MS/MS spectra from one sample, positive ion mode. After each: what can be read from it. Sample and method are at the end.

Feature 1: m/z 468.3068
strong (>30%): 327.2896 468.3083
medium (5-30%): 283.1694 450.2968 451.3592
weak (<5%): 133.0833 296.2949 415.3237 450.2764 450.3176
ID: lysophosphatidylethanolamine; LPE 17:0; C22H46NO7P; [M+H]+. Observed at 132 s.
Peak assignments: m/z 283.1694 C12H28O5P+; m/z 296.2949 C19H38NO+; m/z 327.2896 C20H39O3+; m/z 450.2968 C22H45NO6P+; m/z 468.3083 precursor

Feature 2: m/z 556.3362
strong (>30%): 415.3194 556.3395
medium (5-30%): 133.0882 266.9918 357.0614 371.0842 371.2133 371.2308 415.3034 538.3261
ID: Level 3: LPE 24:5 | C29H50NO7P | [M+H]+. The chain is known only by its carbons and double bonds. Observed at 133 s.
Peak assignments: m/z 415.3194 C27H43O3+; m/z 538.3261 C29H49NO6P+; m/z 556.3395 precursor

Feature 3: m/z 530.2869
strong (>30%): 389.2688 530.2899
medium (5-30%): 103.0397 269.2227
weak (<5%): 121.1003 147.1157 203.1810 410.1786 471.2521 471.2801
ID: The ion is C26H45NO8P+. Likely class: Glycerophospholipids. Observed at 92 s.
Peak assignments: m/z 103.0397 C4H7O3+; m/z 147.1157 C11H15+; m/z 389.2688 C24H37O4+; m/z 471.2521 C24H40O7P+; m/z 530.2899 precursor

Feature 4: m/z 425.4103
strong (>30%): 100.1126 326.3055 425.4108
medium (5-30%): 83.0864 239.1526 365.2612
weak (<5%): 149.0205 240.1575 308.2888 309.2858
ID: The ion is C26H53N2O2+. Observed at 160 s.
Peak assignments: m/z 83.0864 C6H11+; m/z 100.1126 C6H14N+; m/z 326.3055 C20H40NO2+; m/z 425.4108 precursor

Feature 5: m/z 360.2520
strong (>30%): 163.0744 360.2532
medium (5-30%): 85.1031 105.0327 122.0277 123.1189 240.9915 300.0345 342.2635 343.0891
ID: The ion is C22H34NO3+. Observed at 83 s.
Peak assignments: m/z 105.0327 C7H5O+; m/z 163.0744 C10H11O2+; m/z 360.2532 precursor

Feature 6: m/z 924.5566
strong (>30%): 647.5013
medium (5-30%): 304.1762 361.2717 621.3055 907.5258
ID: The ion is C49H83NO13P+. Likely class: Glycerophospholipids. Observed at 291 s.
Peak assignments: m/z 304.1762 C14H26NO6+; m/z 361.2717 C23H37O3+; m/z 621.3055 C29H50O12P+

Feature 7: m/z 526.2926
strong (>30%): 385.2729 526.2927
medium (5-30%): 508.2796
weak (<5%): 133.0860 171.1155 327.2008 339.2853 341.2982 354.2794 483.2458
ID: Level 3: LPE 22:6 | C27H44NO7P | [M+H]+. Observed at 86 s.
Peak assignments: m/z 385.2729 C25H37O3+; m/z 508.2796 C27H43NO6P+; m/z 526.2927 precursor

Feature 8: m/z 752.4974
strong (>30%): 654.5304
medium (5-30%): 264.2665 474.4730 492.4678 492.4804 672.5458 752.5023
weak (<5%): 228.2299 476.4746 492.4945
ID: C38H74NO11S+; most likely C38H73NO11S as [M+H]+. No structure assigned. Likely class: Sphingolipids. Observed at 259 s.
Peak assignments: m/z 492.4804 C32H62NO2+; m/z 654.5304 C38H72NO7+; m/z 672.5458 C38H74NO8+; m/z 752.5023 precursor

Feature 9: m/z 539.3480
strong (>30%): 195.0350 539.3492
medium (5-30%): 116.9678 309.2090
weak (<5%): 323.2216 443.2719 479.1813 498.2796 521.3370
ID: C27H52N2NaO5S+; most likely C27H52N2O5S as [M+Na]+. No structure assigned. Another ion of the same compound would help confirm this. Observed at 197 s.
Peak assignments: m/z 195.0350 C9H9NO2S+•; m/z 309.2090 C15H33O4S+; m/z 539.3492 precursor

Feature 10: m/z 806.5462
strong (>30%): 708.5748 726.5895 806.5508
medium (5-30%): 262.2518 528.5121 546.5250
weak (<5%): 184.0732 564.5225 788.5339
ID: The ion is C42H80NO11S+. Observed at 309 s.
Peak assignments: m/z 262.2518 C18H32N+; m/z 528.5121 C36H66NO+; m/z 546.5250 C36H68NO2+; m/z 708.5748 C42H78NO7+; m/z 726.5895 C42H80NO8+; m/z 806.5508 precursor

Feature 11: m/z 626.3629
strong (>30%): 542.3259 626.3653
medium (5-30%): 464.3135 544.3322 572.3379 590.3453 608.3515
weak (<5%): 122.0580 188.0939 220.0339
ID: Best formula C33H45F2N7O3 as [M+H]+; not identified further. Observed at 117 s.
Peak assignments: m/z 572.3379 C31H44F2N5O3+; m/z 590.3453 C33H42F2N7O+; m/z 608.3515 C33H44F2N7O2+; m/z 626.3653 precursor

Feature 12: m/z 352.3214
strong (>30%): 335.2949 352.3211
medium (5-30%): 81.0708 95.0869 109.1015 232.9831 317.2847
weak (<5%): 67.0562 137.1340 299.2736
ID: The ion is C22H42NO2+. Observed at 131 s.
Peak assignments: m/z 81.0708 C6H9+; m/z 95.0869 C7H11+; m/z 109.1015 C8H13+; m/z 299.2736 C22H35+; m/z 317.2847 C22H37O+; m/z 335.2949 C22H39O2+; m/z 352.3211 precursor

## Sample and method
Species: Mus musculus
Material: sciatic nerve
Treatment: control diet
Time: 36 weeks of age
Genotype: wild type
Method: QTOF positive mode
Strain: BL6 (C57BL/6J)
Dataset: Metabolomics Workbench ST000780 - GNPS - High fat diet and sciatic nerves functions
